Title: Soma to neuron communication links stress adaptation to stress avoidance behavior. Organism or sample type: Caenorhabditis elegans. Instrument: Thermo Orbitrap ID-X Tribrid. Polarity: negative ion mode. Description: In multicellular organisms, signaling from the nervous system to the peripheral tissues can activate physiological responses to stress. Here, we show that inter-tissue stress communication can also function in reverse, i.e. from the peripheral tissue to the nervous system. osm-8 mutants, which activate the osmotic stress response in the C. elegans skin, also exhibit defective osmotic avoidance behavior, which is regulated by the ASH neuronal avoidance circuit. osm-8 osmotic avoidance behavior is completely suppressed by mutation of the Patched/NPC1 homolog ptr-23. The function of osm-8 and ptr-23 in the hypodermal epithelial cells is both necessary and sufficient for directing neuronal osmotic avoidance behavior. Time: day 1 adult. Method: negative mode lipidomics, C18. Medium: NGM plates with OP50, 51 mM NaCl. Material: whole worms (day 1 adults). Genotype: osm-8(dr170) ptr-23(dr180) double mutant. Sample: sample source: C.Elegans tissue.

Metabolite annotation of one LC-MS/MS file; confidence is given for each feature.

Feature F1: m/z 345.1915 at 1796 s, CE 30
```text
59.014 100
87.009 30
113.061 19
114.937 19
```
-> Composition C17H29O7-; not identified further. Estimated probability 0.94.
Peaks: 59.014: C2H3O2-; 87.009: C3H3O3-; 113.061: C6H9O2-

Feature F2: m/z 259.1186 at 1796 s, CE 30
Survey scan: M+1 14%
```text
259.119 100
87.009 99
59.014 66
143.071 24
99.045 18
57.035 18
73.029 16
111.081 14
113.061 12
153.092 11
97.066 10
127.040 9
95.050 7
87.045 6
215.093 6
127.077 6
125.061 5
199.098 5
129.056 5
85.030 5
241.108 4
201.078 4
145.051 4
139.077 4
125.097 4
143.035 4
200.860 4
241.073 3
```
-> Composition C12H19O6-; not identified further. Estimated probability 0.99.
Peaks: 57.035: C3H5O-; 59.014: C2H3O2-; 73.029: C3H5O2-; 85.030: C4H5O2-; 87.009: C3H3O3-; 87.045: C4H7O2-; 95.050: C6H7O-; 97.066: C6H9O-; 99.045: C5H7O2-; 111.081: C7H11O-; 113.061: C6H9O2-; 125.061: C7H9O2-; 127.040: C6H7O3-; 127.077: C7H11O2-; 129.056: C6H9O3-; 143.071: C7H11O3-; 145.051: C6H9O4-; 153.092: C9H13O2-; 199.098: C10H15O4- (C2H4O2 lost); 215.093: C10H15O5- (C2H4O lost); 241.108: C12H17O5- (H2O lost); 259.119: precursor

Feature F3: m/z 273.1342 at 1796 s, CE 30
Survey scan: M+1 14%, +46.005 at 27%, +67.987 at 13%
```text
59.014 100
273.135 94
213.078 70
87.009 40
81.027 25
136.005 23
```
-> Composition C13H21O6-; not identified further. Estimated probability 0.92.
Peaks: 59.014: C2H3O2-; 87.009: C3H3O3-; 213.078: C10H13O5- (C3H8O lost); 273.135: precursor

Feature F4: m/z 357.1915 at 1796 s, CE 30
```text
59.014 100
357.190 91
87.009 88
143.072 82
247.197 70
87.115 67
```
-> Composition C18H29O7-; not identified further. Estimated probability 0.92.
Peaks: 59.014: C2H3O2-; 87.009: C3H3O3-; 143.072: C7H11O3-; 357.190: precursor

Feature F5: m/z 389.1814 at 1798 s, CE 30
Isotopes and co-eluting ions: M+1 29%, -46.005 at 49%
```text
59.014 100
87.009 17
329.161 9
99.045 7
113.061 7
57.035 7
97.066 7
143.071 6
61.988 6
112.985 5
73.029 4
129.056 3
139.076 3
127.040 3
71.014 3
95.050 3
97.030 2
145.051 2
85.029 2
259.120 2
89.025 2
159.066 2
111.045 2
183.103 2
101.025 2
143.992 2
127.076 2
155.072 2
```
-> Composition C18H29O9-; not identified further. Estimated probability 1.00.
Peaks: 57.035: C3H5O-; 59.014: C2H3O2-; 73.029: C3H5O2-; 87.009: C3H3O3-; 97.066: C6H9O-; 99.045: C5H7O2-; 113.061: C6H9O2-; 143.071: C7H11O3-; 329.161: C16H25O7- (C2H4O2 lost)

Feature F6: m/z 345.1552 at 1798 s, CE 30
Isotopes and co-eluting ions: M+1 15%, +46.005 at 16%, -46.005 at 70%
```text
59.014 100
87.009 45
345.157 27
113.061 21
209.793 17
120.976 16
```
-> Composition C16H25O8-; not identified further. Estimated probability 0.90.
Peaks: 59.014: C2H3O2-; 87.009: C3H3O3-; 113.061: C6H9O2-; 345.157: precursor

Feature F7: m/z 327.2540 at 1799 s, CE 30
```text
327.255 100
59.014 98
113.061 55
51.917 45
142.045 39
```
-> Composition C19H35O4-; not identified further. Estimated probability 0.92.
Peaks: 59.014: C2H3O2-; 113.061: C6H9O2-; 327.255: precursor

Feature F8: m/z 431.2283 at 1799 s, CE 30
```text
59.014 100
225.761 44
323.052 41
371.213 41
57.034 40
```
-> Composition C21H35O9-; not identified further. Estimated probability 0.93.
Peaks: 57.034: C3H5O-; 59.014: C2H3O2-

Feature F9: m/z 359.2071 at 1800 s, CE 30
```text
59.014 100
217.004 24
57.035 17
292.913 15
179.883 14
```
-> Composition C18H31O7-; not identified further. Estimated probability 0.94.
Peaks: 57.035: C3H5O-; 59.014: C2H3O2-
